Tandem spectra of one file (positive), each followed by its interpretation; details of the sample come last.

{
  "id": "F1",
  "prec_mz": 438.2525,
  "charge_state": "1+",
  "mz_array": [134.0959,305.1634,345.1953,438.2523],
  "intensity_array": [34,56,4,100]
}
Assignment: C29H32N3O+; most likely C29H31N3O as [M+H]+. No structure assigned. Eluted at 565 s.

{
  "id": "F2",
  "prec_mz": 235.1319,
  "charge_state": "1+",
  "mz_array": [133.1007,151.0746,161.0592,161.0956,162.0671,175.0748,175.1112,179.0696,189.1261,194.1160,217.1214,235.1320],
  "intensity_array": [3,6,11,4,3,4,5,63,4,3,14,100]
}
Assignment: Composition C14H19O3+; not identified further. Eluted at 566 s.

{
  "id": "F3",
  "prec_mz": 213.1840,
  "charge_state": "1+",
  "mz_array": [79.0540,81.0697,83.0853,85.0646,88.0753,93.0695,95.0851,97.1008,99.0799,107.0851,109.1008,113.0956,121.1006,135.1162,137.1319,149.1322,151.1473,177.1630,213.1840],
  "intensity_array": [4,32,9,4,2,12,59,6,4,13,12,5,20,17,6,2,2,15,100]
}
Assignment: C13H25O2+; most likely C13H24O2 as [M+H]+. No structure assigned. Eluted at 570 s.

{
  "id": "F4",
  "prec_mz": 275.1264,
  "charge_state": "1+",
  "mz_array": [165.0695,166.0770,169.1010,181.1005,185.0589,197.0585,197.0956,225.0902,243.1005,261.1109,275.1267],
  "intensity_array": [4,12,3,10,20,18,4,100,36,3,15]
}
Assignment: Composition C16H19O4+; not identified further. Eluted at 572 s.

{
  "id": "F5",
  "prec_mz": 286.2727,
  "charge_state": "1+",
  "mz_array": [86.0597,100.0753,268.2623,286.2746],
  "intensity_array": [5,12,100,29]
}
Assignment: C17H36NO2+; most likely C17H35NO2 as [M+H]+. No structure assigned. Eluted at 574 s.

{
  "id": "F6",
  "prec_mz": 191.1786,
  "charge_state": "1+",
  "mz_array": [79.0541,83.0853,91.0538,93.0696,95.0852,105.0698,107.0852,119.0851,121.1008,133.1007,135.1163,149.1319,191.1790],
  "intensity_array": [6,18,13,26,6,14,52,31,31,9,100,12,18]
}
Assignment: Composition C14H23+; not identified further. May be an in-source fragment. Eluted at 576 s.

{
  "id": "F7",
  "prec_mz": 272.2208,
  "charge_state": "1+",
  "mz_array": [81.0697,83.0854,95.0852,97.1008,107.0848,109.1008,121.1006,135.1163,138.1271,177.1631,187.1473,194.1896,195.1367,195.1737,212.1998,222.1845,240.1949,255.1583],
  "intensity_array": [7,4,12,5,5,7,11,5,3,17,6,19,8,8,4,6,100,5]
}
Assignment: Composition C15H30NO3+; not identified further. Eluted at 577 s.

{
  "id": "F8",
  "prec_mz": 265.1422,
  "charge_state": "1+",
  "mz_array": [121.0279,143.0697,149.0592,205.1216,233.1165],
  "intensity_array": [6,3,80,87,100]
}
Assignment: Composition C15H21O4+; not identified further. Class: Organooxygen compounds. Eluted at 578 s.

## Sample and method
Source given for the study: environmental samples
Acquired on: Q Exactive
Run details: extract: solid phase extraction (PPL), methanol; setting: Amazon rain-forest soil; material: soil dissolved organic matter; method: C18 reverse phase, positive mode, Q Exactive
Study: Soil DOM
